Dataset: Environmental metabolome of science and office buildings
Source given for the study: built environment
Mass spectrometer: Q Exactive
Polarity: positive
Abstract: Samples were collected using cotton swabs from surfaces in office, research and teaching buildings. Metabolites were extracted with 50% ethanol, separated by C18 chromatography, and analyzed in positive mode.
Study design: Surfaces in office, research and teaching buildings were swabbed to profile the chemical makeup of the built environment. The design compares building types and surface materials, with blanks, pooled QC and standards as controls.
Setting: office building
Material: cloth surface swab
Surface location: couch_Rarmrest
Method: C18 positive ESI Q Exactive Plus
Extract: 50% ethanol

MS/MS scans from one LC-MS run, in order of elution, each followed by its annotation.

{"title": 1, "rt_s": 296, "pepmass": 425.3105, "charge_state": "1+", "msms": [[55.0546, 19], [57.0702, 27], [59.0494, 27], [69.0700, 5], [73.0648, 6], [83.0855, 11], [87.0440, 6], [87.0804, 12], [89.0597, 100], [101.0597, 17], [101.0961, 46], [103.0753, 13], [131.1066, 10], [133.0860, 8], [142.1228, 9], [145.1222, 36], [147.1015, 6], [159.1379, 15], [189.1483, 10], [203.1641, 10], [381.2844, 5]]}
C21H45O8+; most likely C21H44O8 as [M+H]+. No structure assigned. Class: Organooxygen compounds.
Peak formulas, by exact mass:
55.0546 C4H7+
57.0702 C4H9+
59.0494 C3H7O+
69.0700 C5H9+
73.0648 C4H9O+
83.0855 C6H11+
87.0440 C4H7O2+
87.0804 C5H11O+
89.0597 C4H9O2+
101.0597 C5H9O2+
101.0961 C6H13O+
103.0753 C5H11O2+
131.1066 C7H15O2+
133.0860 C6H13O3+
145.1222 C8H17O2+
147.1015 C7H15O3+
159.1379 C9H19O2+
189.1483 C10H21O3+
203.1641 C11H23O3+
381.2844 C19H41O7+

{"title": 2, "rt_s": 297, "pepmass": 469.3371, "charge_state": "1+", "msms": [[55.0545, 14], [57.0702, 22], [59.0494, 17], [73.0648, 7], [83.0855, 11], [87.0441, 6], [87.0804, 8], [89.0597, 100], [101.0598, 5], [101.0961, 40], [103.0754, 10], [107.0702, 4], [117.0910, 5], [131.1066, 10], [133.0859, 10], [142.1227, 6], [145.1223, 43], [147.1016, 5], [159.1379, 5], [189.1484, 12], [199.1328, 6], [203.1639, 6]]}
Composition C23H49O9+; not identified further.
Peak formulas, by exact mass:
55.0545 C4H7+
57.0702 C4H9+
59.0494 C3H7O+
73.0648 C4H9O+
83.0855 C6H11+
87.0441 C4H7O2+
87.0804 C5H11O+
89.0597 C4H9O2+
101.0598 C5H9O2+
101.0961 C6H13O+
103.0754 C5H11O2+
107.0702 C4H11O3+
117.0910 C6H13O2+
131.1066 C7H15O2+
133.0859 C6H13O3+
145.1223 C8H17O2+
147.1016 C7H15O3+
159.1379 C9H19O2+
189.1484 C10H21O3+
199.1328 C11H19O3+
203.1639 C11H23O3+

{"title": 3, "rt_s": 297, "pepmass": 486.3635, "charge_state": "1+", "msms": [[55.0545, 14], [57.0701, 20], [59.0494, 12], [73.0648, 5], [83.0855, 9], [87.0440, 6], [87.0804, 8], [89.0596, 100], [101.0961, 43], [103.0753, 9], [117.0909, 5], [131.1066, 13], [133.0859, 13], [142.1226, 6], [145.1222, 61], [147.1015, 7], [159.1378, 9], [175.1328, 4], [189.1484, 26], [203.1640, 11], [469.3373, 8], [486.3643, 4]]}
C23H52NO9+; most likely C23H48O9 as [M+NH4]+. No structure assigned. Class: Organooxygen compounds.
Peak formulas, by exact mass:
55.0545 C4H7+
57.0701 C4H9+
59.0494 C3H7O+
73.0648 C4H9O+
83.0855 C6H11+
87.0440 C4H7O2+
87.0804 C5H11O+
89.0596 C4H9O2+
101.0961 C6H13O+
103.0753 C5H11O2+
117.0909 C6H13O2+
131.1066 C7H15O2+
133.0859 C6H13O3+
145.1222 C8H17O2+
147.1015 C7H15O3+
159.1378 C9H19O2+
175.1328 C9H19O3+
189.1484 C10H21O3+
203.1640 C11H23O3+
469.3373 C23H49O9+
486.3643 precursor
Possible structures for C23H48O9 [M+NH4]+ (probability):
CCCCOCCOCCOCCOCCOCCOCCOCCOCCOC(C)C (0.11)
CCCCOCCOCCOCCOCCOCC(O)COCCOCCOCCCC (0.06)
CCCCOCCOCCOCCOCCOCCOCCOCCOCCOCCC (in silico) (0.03)
something else (0.80)

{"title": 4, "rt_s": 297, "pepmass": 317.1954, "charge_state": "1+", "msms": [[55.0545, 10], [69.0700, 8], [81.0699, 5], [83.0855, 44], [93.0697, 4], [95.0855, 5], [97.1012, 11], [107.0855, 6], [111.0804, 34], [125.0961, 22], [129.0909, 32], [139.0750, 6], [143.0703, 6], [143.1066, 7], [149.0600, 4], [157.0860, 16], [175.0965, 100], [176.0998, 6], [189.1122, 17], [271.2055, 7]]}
C16H29O6+; most likely C16H28O6 as [M+H]+. No structure assigned.
Peak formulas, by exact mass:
55.0545 C4H7+
69.0700 C5H9+
81.0699 C6H9+
83.0855 C6H11+
93.0697 C7H9+
95.0855 C7H11+
97.1012 C7H13+
107.0855 C8H11+
111.0804 C7H11O+
125.0961 C8H13O+
129.0909 C7H13O2+
139.0750 C8H11O2+
143.0703 C7H11O3+
143.1066 C8H15O2+
149.0600 C9H9O2+
157.0860 C8H13O3+
175.0965 C8H15O4+
189.1122 C9H17O4+
Possible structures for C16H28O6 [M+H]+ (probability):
O=C(O)CCCCCCCOC(=O)CCCCCCC(=O)O (in silico) (0.14)
CCC(CCCC(=O)O)COC(=O)CCCCCCC(=O)O (in silico) (0.04)
something else (0.82)

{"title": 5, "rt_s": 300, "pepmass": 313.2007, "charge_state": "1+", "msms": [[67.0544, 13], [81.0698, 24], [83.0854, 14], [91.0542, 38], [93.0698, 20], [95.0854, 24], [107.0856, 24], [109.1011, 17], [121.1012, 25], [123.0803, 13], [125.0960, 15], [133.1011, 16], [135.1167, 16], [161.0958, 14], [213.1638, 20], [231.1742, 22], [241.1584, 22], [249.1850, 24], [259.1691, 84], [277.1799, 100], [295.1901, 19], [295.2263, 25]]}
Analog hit: FA 18:2;O3 | [M+H-H2O]+ | delta +1.9793 | +O -CH2. (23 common, 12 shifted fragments) That gives C17H29O5+. The link is tentative.
Peak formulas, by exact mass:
67.0544 C5H7+
81.0698 C6H9+
83.0854 C6H11+
91.0542 C7H7+
93.0698 C7H9+
95.0854 C7H11+
107.0856 C8H11+
109.1011 C8H13+
121.1012 C9H13+
123.0803 C8H11O+
125.0960 C8H13O+
133.1011 C10H13+
135.1167 C10H15+
161.0958 C11H13O+
231.1742 C16H23O+
241.1584 C17H21O+
259.1691 C17H23O2+
277.1799 C17H25O3+
295.1901 C17H27O4+

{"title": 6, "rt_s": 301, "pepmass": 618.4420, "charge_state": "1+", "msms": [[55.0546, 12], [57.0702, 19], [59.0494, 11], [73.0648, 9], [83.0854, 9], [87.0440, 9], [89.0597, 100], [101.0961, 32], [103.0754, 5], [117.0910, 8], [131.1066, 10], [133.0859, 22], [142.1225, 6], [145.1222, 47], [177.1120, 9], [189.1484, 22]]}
C29H64NO12+; most likely C29H60O12 as [M+NH4]+. No structure assigned.
Peak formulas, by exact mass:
55.0546 C4H7+
57.0702 C4H9+
59.0494 C3H7O+
73.0648 C4H9O+
83.0854 C6H11+
87.0440 C4H7O2+
89.0597 C4H9O2+
101.0961 C6H13O+
103.0754 C5H11O2+
117.0910 C6H13O2+
131.1066 C7H15O2+
133.0859 C6H13O3+
145.1222 C8H17O2+
177.1120 C8H17O4+
189.1484 C10H21O3+
Possible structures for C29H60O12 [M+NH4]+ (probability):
CCCCOCCOCCOCCOCCOCCOCCOCCOCCOCCOCCOCCOC(C)C (0.31)
CCCCOCCOCCOCCOCCOCCOCCOCCOCCOCCOCCOCCOCCC (in silico) (0.04)
something else (0.65)

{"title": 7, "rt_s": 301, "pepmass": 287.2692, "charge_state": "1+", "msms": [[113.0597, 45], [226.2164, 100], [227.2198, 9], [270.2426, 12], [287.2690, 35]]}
C16H35N2O2+; most likely C16H34N2O2 as [M+H]+. No structure assigned.
Peak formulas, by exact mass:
113.0597 C6H9O2+
226.2164 C14H28NO+
270.2426 C16H32NO2+
287.2690 precursor

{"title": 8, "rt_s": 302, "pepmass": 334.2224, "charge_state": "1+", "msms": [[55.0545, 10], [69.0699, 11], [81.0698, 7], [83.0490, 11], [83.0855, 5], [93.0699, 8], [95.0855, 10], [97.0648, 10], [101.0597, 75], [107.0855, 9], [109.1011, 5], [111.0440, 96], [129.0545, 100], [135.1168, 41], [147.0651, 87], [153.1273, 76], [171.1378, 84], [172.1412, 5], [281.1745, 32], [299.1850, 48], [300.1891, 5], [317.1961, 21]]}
C16H32NO6+; most likely C16H28O6 as [M+NH4]+. No structure assigned.
Peak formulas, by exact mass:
55.0545 C4H7+
69.0699 C5H9+
81.0698 C6H9+
83.0490 C5H7O+
83.0855 C6H11+
93.0699 C7H9+
95.0855 C7H11+
97.0648 C6H9O+
101.0597 C5H9O2+
107.0855 C8H11+
109.1011 C8H13+
111.0440 C6H7O2+
129.0545 C6H9O3+
135.1168 C10H15+
147.0651 C6H11O4+
153.1273 C10H17O+
171.1378 C10H19O2+
281.1745 C16H25O4+
299.1850 C16H27O5+
317.1961 C16H29O6+
Possible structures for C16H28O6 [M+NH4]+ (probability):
O=C(O)CCCCCCCCCOC(=O)CCCCC(=O)O (in silico) (0.17)
something else (0.83)

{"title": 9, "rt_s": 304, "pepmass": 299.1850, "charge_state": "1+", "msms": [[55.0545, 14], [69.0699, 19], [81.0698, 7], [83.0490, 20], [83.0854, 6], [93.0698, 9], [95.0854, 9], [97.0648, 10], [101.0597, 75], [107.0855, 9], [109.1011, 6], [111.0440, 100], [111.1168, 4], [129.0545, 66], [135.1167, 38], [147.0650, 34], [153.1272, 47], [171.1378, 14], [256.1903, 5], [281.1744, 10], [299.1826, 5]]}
Composition C16H27O5+; not identified further.
Peak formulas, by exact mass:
55.0545 C4H7+
69.0699 C5H9+
81.0698 C6H9+
83.0490 C5H7O+
83.0854 C6H11+
93.0698 C7H9+
95.0854 C7H11+
97.0648 C6H9O+
101.0597 C5H9O2+
107.0855 C8H11+
109.1011 C8H13+
111.0440 C6H7O2+
111.1168 C8H15+
129.0545 C6H9O3+
135.1167 C10H15+
147.0650 C6H11O4+
153.1272 C10H17O+
171.1378 C10H19O2+
281.1744 C16H25O4+
299.1826 precursor

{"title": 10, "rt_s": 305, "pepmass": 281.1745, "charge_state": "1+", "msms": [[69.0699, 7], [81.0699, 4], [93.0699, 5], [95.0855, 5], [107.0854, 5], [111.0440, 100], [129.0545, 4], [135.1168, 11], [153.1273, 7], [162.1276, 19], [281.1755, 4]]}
Composition C16H25O4+; not identified further.
Peak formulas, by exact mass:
69.0699 C5H9+
81.0699 C6H9+
93.0699 C7H9+
95.0855 C7H11+
107.0854 C8H11+
111.0440 C6H7O2+
129.0545 C6H9O3+
135.1168 C10H15+
153.1273 C10H17O+
281.1755 precursor

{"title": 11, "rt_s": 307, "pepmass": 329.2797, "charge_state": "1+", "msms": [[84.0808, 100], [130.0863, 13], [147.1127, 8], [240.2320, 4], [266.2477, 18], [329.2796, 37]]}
C18H36N2O3, seen as [M+H]+. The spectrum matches Lauroyl Lysine, CCCCCCCCCCCC(=O)NCCCCC(N)C(=O)O (MSI level 2). The spectrum does not place double bonds or branches.
Peak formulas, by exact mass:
84.0808 C5H10N+
130.0863 C6H12NO2+
147.1127 C6H15N2O2+
266.2477 C17H32NO+
329.2796 precursor

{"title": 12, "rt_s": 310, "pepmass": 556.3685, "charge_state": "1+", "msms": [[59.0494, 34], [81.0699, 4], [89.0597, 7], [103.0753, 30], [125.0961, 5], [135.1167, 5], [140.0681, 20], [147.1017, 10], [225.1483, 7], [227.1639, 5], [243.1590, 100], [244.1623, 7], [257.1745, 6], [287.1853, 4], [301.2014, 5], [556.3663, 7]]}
C26H54NO11+; most likely C26H50O11 as [M+NH4]+. No structure assigned.
Peak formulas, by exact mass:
59.0494 C3H7O+
81.0699 C6H9+
89.0597 C4H9O2+
103.0753 C5H11O2+
125.0961 C8H13O+
135.1167 C10H15+
147.1017 C7H15O3+
225.1483 C13H21O3+
227.1639 C13H23O3+
243.1590 C13H23O4+
257.1745 C14H25O4+
287.1853 C15H27O5+
301.2014 C16H29O5+
556.3663 precursor
Possible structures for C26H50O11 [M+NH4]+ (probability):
COCCOCCOCCOC(=O)CCCCCCCCCC(=O)OCCOCCOCCOCCO (in silico) (0.12)
something else (0.88)

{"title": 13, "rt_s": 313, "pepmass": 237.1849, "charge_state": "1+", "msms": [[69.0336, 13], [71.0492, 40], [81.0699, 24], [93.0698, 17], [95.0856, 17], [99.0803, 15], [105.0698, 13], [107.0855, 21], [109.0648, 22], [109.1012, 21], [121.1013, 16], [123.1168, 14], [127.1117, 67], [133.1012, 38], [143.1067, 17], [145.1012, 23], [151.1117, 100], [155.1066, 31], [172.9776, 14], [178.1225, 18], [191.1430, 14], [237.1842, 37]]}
Composition C15H25O2+; not identified further.
Peak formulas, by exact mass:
69.0336 C4H5O+
71.0492 C4H7O+
81.0699 C6H9+
93.0698 C7H9+
95.0856 C7H11+
99.0803 C6H11O+
105.0698 C8H9+
107.0855 C8H11+
109.0648 C7H9O+
109.1012 C8H13+
121.1013 C9H13+
123.1168 C9H15+
127.1117 C8H15O+
133.1012 C10H13+
143.1067 C8H15O2+
151.1117 C10H15O+
155.1066 C9H15O2+
191.1430 C13H19O+
237.1842 precursor

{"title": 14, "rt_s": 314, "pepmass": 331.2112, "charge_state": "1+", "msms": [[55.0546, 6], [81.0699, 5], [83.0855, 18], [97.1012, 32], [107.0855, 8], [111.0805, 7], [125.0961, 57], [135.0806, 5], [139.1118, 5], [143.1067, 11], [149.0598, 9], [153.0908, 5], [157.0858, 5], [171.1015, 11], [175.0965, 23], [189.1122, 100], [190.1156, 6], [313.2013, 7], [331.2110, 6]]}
C17H31O6+; most likely C17H30O6 as [M+H]+. No structure assigned.
Peak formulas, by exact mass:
55.0546 C4H7+
81.0699 C6H9+
83.0855 C6H11+
97.1012 C7H13+
107.0855 C8H11+
111.0805 C7H11O+
125.0961 C8H13O+
135.0806 C9H11O+
139.1118 C9H15O+
143.1067 C8H15O2+
149.0598 C9H9O2+
153.0908 C9H13O2+
157.0858 C8H13O3+
171.1015 C9H15O3+
175.0965 C8H15O4+
189.1122 C9H17O4+
313.2013 C17H29O5+
331.2110 precursor
Possible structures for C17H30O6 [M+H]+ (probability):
O=C(O)CCCCCCCOC(=O)CCCCCCCC(=O)O (in silico) (0.10)
something else (0.90)

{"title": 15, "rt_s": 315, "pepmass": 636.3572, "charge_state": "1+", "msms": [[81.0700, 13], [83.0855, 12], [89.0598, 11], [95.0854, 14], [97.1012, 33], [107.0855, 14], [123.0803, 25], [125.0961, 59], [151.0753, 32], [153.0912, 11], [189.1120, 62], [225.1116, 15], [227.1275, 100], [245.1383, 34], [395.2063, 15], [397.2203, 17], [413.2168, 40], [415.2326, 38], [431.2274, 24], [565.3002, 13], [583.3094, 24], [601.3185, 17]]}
C30H54NO13+; most likely C30H50O13 as [M+NH4]+. No structure assigned.
Peak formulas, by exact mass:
81.0700 C6H9+
83.0855 C6H11+
89.0598 C4H9O2+
95.0854 C7H11+
97.1012 C7H13+
107.0855 C8H11+
123.0803 C8H11O+
125.0961 C8H13O+
151.0753 C9H11O2+
153.0912 C9H13O2+
189.1120 C9H17O4+
225.1116 C12H17O4+
227.1275 C12H19O4+
245.1383 C12H21O5+
413.2168 C21H33O8+
415.2326 C21H35O8+
431.2274 C21H35O9+
565.3002 C30H45O10+
583.3094 C30H47O11+

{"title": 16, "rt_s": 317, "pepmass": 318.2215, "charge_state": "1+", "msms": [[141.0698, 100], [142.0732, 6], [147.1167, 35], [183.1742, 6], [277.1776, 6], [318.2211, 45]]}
Composition C23H28N+; not identified further.
Peak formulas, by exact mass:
141.0698 C11H9+
147.1167 C11H15+
318.2211 precursor

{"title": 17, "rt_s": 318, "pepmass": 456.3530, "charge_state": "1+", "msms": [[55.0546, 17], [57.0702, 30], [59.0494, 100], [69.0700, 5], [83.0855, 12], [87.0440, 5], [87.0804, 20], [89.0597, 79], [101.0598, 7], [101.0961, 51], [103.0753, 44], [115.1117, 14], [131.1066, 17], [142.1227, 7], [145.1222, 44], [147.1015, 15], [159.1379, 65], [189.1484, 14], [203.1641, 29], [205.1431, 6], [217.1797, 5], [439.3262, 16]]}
C22H50NO8+; most likely C22H46O8 as [M+NH4]+. No structure assigned.
Peak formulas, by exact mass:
55.0546 C4H7+
57.0702 C4H9+
59.0494 C3H7O+
69.0700 C5H9+
83.0855 C6H11+
87.0440 C4H7O2+
87.0804 C5H11O+
89.0597 C4H9O2+
101.0598 C5H9O2+
101.0961 C6H13O+
103.0753 C5H11O2+
115.1117 C7H15O+
131.1066 C7H15O2+
145.1222 C8H17O2+
147.1015 C7H15O3+
159.1379 C9H19O2+
189.1484 C10H21O3+
203.1641 C11H23O3+
205.1431 C10H21O4+
217.1797 C12H25O3+
439.3262 C22H47O8+

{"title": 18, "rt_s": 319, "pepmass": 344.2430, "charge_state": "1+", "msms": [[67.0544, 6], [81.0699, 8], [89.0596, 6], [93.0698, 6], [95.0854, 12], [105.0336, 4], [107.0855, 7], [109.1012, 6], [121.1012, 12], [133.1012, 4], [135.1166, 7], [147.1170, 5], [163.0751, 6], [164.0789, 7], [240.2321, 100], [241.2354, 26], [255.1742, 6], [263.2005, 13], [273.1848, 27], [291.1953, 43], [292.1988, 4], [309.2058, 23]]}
Composition C18H34NO5+; not identified further.
Peak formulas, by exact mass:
67.0544 C5H7+
81.0699 C6H9+
93.0698 C7H9+
95.0854 C7H11+
105.0336 C7H5O+
107.0855 C8H11+
109.1012 C8H13+
121.1012 C9H13+
133.1012 C10H13+
135.1166 C10H15+
147.1170 C11H15+
163.0751 C10H11O2+
240.2321 C15H30NO+
255.1742 C18H23O+
263.2005 C17H27O2+
273.1848 C18H25O2+
291.1953 C18H27O3+
309.2058 C18H29O4+

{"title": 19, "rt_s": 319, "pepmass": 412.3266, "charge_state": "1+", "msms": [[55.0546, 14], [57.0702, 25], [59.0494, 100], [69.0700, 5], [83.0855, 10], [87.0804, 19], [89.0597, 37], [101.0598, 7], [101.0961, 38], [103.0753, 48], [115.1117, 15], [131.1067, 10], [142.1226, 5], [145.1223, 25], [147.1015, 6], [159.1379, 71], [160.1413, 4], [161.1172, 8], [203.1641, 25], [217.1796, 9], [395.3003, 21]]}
C20H46NO7+; most likely C20H42O7 as [M+NH4]+. No structure assigned.
Peak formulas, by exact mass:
55.0546 C4H7+
57.0702 C4H9+
59.0494 C3H7O+
69.0700 C5H9+
83.0855 C6H11+
87.0804 C5H11O+
89.0597 C4H9O2+
101.0598 C5H9O2+
101.0961 C6H13O+
103.0753 C5H11O2+
115.1117 C7H15O+
131.1067 C7H15O2+
145.1223 C8H17O2+
147.1015 C7H15O3+
159.1379 C9H19O2+
161.1172 C8H17O3+
203.1641 C11H23O3+
217.1796 C12H25O3+
395.3003 C20H43O7+

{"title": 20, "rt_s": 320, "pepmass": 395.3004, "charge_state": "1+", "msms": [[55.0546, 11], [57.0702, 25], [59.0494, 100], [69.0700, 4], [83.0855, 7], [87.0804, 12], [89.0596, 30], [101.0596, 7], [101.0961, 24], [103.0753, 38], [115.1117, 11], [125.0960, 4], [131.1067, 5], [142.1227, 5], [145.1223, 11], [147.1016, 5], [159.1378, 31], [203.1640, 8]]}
C20H43O7+; most likely C20H42O7 as [M+H]+. No structure assigned. Class: Organooxygen compounds.
Peak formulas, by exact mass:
55.0546 C4H7+
57.0702 C4H9+
59.0494 C3H7O+
69.0700 C5H9+
83.0855 C6H11+
87.0804 C5H11O+
89.0596 C4H9O2+
101.0596 C5H9O2+
101.0961 C6H13O+
103.0753 C5H11O2+
115.1117 C7H15O+
125.0960 C8H13O+
131.1067 C7H15O2+
145.1223 C8H17O2+
147.1016 C7H15O3+
159.1378 C9H19O2+
203.1640 C11H23O3+
